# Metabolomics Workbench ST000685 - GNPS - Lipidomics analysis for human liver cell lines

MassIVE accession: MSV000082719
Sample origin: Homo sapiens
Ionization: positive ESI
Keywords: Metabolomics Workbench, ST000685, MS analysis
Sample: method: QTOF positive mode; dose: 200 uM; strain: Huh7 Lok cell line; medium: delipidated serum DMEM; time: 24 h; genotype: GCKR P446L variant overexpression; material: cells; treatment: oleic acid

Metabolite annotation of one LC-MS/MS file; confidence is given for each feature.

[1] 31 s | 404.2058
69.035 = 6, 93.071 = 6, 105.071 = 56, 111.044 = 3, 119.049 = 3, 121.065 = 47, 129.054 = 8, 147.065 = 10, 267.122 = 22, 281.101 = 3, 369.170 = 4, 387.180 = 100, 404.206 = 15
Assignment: Likely formula C22H26O6 ([M+NH4]+, ion C22H30NO6+). Estimated probability 0.99.
Chance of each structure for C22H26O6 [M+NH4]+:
  0.47 Cc1ccc(C2OC3COC(c4ccc(C)cc4)OC3C(C(O)CO)O2)cc1
  0.06 Cc1cccc(C2OC3COC(c4cccc(C)c4)OC3C(C(O)CO)O2)c1
  0.05 Cc1ccccc1C1OC2COC(c3ccccc3C)OC2C(C(O)CO)O1
  0.04 Cc1ccc(C2OCC(C3OC(c4ccc(C)cc4)OC3C(O)CO)O2)cc1
  0.38 something else
Peak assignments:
  93.071 C7H9+
  105.071 C8H9+
  121.065 C8H9O+
  129.054 C6H9O3+
  147.065 C6H11O4+
  267.122 C14H19O5+
  387.180 C22H27O6+ (loss of NH3)
  404.206 precursor

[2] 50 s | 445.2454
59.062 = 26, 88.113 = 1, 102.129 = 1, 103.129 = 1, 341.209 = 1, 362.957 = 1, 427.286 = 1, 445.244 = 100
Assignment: No confident match or formula.

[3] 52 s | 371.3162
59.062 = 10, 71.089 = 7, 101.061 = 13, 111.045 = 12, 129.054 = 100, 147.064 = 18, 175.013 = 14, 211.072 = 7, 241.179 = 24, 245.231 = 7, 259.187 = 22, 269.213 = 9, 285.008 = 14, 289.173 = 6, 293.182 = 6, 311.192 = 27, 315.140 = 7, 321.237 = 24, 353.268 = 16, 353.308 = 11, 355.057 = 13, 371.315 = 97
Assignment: Ion formula C22H43O4+; adduct and structure open. Estimated probability 0.99.
Peak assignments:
  101.061 C5H9O2+
  111.045 C6H7O2+
  129.054 C6H9O3+
  147.064 C6H11O4+
  241.179 C14H25O3+
  269.213 C16H29O3+
  371.315 precursor

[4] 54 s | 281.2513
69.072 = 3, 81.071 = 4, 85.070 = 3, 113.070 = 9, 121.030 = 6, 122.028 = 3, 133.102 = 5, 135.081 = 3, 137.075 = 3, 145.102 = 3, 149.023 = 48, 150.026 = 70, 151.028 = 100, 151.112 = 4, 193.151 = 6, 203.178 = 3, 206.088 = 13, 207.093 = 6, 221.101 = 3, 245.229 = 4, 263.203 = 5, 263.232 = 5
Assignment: No confident match or formula.

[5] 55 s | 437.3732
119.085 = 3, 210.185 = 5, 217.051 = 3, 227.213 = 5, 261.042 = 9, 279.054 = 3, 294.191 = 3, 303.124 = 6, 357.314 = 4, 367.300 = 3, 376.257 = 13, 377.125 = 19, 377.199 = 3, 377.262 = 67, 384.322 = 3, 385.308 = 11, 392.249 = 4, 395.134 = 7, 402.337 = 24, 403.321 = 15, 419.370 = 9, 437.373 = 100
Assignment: Unknown.

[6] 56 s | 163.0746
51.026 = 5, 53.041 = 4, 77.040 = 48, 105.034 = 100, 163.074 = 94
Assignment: Ion formula C10H11O2+; adduct and structure open. Estimated probability 1.00.
Chance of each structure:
  0.32 Allyl benzoate, C=CCOC(=O)c1ccccc1 as [M+H]+
  0.07 Benzoylacetone, CC(=O)CC(=O)c1ccccc1 as [M+H]+
  0.04 cyclopropyl benzoate, O=C(OC1CC1)c1ccccc1 as [M+H]+
  0.03 3-hydroxypropyl benzoate, O=C(OCCCO)c1ccccc1 as [M+H-H2O]+
  0.03 2-hydroxypropyl benzoate, CC(O)COC(=O)c1ccccc1 as [M+H-H2O]+
  0.51 something else
Peak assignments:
  77.040 C6H5+ (loss of C4H6O2)
  105.034 C7H5O+ (loss of C3H6O)
  163.074 precursor

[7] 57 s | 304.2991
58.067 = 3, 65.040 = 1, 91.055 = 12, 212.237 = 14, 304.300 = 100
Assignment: Benzododecinium, CCCCCCCCCCCC[N+](C)(C)Cc1ccccc1 or a close isomer (C21H38N, [M]+). Likely class: Benzene and substituted derivatives. Estimated probability 0.96.
Chance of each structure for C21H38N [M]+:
  0.96 Benzododecinium, CCCCCCCCCCCC[N+](C)(C)Cc1ccccc1
  0.04 something else
Peak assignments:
  65.040 C5H5+
  91.055 C7H7+
  212.237 C14H30N+ (loss of C7H8)
  304.300 precursor

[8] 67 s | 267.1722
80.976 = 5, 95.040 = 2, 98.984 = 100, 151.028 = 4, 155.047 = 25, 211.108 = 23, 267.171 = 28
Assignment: [M+H]+ of C12H27O4P: Tributyl phosphate, CCCCOP(=O)(OCCCC)OCCCC. Likely class: Organic phosphoric acids and derivatives. Estimated probability 0.92.
Chance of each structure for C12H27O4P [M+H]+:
  0.92 Tributyl phosphate, CCCCOP(=O)(OCCCC)OCCCC
  0.08 something else
Peak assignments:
  98.984 H4O4P+
  155.047 C4H12O4P+
  211.108 C8H20O4P+ (piece *OP(=O)(OCCCC)OCCCC)
  267.171 precursor

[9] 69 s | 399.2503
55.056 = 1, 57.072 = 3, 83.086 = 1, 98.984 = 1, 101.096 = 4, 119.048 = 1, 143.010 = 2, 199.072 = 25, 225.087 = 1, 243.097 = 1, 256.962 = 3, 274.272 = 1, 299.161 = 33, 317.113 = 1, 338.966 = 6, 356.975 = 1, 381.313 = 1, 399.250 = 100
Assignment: Level 2: Tri(butoxyethyl)phosphate | C18H39O7P | [M+H]+ | CCCCOCCOP(=O)(OCCOCCCC)OCCOCCCC. Class: Organic acids and derivatives / Organic phosphoric acids and derivatives.
Peak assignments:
  83.086 C6H11+
  98.984 H4O4P+
  101.096 C6H13O+ (piece *CCOCCCC)
  143.010 C2H8O5P+
  199.072 C6H16O5P+
  225.087 C8H18O5P+
  243.097 C8H20O6P+
  299.161 C12H28O6P+ (piece *OP(=O)(OCCOCCCC)OCCOCCCC)
  399.250 precursor

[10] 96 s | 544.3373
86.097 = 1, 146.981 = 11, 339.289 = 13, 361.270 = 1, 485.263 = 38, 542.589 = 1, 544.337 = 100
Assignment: Likely formula C26H52NO7P ([M+Na]+, ion C26H52NNaO7P+). Likely class: Glycerophospholipids. Estimated probability 0.99.
Peak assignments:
  146.981 C2H5NaO4P+
  485.263 C23H43NaO7P+ (loss of C3H9N)
  544.337 precursor

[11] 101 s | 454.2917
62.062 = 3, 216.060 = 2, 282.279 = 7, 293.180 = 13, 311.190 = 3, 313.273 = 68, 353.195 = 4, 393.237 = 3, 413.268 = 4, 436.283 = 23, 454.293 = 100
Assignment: [M+H]+ of LPE 16:0, C21H44NO7P (rule-based lipid annotation).
Peak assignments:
  282.279 C18H36NO+
  313.273 C19H37O3+
  393.237 C19H38O6P+ (loss of C2H7NO)
  413.268 C19H42O7P+ (loss of C2H3N)
  436.283 C21H43NO6P+ (loss of H2O)
  454.293 precursor

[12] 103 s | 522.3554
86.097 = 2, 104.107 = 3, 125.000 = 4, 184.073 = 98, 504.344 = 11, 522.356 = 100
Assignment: Lipid: LPC 18:1 (C26H52NO7P, [M+H]+).
Peak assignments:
  125.000 C2H6O4P+
  184.073 C5H15NO4P+
  504.344 C26H51NO6P+ (loss of H2O)
  522.356 precursor

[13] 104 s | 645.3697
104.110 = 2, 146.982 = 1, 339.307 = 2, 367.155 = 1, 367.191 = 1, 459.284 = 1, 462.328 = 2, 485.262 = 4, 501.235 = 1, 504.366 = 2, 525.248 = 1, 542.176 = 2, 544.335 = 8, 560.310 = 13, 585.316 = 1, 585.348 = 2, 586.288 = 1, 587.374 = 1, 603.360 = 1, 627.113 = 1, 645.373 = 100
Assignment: No confident match or formula.

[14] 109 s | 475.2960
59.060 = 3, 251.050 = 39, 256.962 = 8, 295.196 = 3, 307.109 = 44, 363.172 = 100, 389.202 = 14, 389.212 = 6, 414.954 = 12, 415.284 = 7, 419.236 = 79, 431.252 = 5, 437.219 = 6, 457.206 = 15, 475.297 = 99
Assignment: Likely formula C28H43O4P ([M+H]+, ion C28H44O4P+). Likely class: Organic phosphoric acids and derivatives. Estimated probability 0.96.
Chance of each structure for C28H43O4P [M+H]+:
  0.41 bis(2,4-ditert-butylphenyl) hydrogen phosphate, CC(C)(C)c1ccc(OP(=O)(O)Oc2ccc(C(C)(C)C)cc2C(C)(C)C)c(C(C)(C)C)c1
  0.59 something else
Peak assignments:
  307.109 C16H20O4P+
  363.172 C20H28O4P+
  419.236 C24H36O4P+ (loss of C4H8)
  475.297 precursor

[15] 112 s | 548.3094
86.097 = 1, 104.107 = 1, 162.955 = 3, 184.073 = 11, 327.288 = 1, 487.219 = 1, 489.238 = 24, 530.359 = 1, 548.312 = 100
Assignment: No annotation.

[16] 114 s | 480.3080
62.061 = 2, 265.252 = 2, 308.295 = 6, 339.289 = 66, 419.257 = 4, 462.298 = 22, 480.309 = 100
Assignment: [M+H]+ of LPE 18:1, C23H46NO7P (rule-based lipid annotation).
Peak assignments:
  308.295 C20H38NO+
  339.289 C21H39O3+
  419.257 C21H40O6P+ (loss of C2H7NO)
  462.298 C23H45NO6P+ (loss of H2O)
  480.309 precursor

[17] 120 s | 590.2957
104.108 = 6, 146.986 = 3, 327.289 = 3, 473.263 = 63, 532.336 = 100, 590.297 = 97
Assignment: Unknown.

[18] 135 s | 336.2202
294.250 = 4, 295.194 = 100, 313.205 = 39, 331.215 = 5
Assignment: Not annotated.

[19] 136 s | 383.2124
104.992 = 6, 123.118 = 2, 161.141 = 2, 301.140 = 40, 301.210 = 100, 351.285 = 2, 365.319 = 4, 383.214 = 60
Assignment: Unassigned.

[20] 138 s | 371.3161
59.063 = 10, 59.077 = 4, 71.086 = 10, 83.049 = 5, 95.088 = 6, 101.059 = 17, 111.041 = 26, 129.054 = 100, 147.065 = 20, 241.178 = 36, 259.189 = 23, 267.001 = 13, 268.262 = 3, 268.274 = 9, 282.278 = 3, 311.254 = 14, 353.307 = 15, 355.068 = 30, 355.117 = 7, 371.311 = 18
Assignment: Likely formula C22H42O4 ([M+H]+, ion C22H43O4+). Likely class: Fatty Acyls. Estimated probability 0.95.
Chance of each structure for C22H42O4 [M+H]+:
  0.30 Di(2-ethylhexyl) adipate, CCCCC(CC)COC(=O)CCCCC(=O)OCC(CC)CCCC
  0.03 Dioctyl adipate, CCCCCCCCOC(=O)CCCCC(=O)OCCCCCCCC
  0.67 something else
Peak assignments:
  71.086 C5H11+
  83.049 C5H7O+
  101.059 C5H9O2+
  129.054 C6H9O3+
  147.065 C6H11O4+
  241.178 C14H25O3+
  259.189 C14H27O4+
  371.311 precursor

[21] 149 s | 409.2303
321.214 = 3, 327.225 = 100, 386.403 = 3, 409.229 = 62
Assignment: Unknown.

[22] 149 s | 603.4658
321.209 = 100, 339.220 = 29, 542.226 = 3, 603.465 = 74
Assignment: Unknown.

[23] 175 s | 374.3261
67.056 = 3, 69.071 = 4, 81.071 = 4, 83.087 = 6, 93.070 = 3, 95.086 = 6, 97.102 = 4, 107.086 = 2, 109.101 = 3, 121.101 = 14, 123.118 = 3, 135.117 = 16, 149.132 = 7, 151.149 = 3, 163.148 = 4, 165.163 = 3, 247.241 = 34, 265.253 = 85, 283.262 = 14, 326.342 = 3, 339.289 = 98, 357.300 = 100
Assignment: Lipid MG 18:1 (C21H40O4, [M+NH4]+); chains and positions are not fixed. Estimated probability 0.91.
Peak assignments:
  81.071 C6H9+
  95.086 C7H11+
  121.101 C9H13+
  135.117 C10H15+
  149.132 C11H17+
  247.241 C18H31+
  265.253 C18H33O+
  283.262 C18H35O2+ (loss of C3H9NO2)
  339.289 C21H39O3+ (loss of H2O + NH3)
  357.300 C21H41O4+ (loss of NH3)

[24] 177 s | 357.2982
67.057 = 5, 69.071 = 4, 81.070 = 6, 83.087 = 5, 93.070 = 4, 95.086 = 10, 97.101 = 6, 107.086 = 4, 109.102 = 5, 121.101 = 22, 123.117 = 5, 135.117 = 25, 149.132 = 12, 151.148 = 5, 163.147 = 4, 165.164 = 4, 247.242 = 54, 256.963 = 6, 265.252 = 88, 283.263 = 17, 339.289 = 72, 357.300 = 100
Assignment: C21H40O4, seen as [M+H]+: MG 18:1. Double-bond position and branching are not determined. Belongs to monoacylglycerol. May be an in-source fragment of 23.
Peak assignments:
  81.070 C6H9+
  83.087 C6H11+
  93.070 C7H9+
  95.086 C7H11+
  97.101 C7H13+
  107.086 C8H11+
  121.101 C9H13+
  123.117 C9H15+
  135.117 C10H15+
  149.132 C11H17+
  151.148 C11H19+
  163.147 C12H19+
  165.164 C12H21+
  247.242 C18H31+
  265.252 C18H33O+ (loss of C3H8O3)
  283.263 C18H35O2+ (loss of C3H6O2)
  339.289 C21H39O3+ (loss of H2O)
  357.300 precursor

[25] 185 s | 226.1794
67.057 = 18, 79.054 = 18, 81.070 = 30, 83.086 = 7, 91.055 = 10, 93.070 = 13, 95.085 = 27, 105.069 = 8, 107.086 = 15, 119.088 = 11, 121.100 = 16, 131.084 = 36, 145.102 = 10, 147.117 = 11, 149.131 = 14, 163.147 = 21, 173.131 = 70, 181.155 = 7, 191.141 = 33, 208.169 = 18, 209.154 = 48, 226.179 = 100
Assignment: Ion formula C13H24NO2+; adduct and structure open. Estimated probability 1.00.
Peak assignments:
  79.054 C6H7+
  81.070 C6H9+
  83.086 C6H11+
  91.055 C7H7+
  93.070 C7H9+
  95.085 C7H11+
  105.069 C8H9+
  107.086 C8H11+
  121.100 C9H13+
  131.084 C10H11+ (loss of C3H13NO2)
  145.102 C11H13+ (loss of C2H11NO2)
  147.117 C11H15+ (loss of C2H9NO2)
  149.131 C11H17+ (loss of C2H7NO2)
  163.147 C12H19+ (loss of CH5NO2)
  173.131 C13H17+ (loss of 2 H2O + NH3)
  191.141 C13H19O+ (loss of H2O + NH3)
  208.169 C13H22NO+ (loss of H2O)
  209.154 C13H21O2+ (loss of NH3)
  226.179 precursor
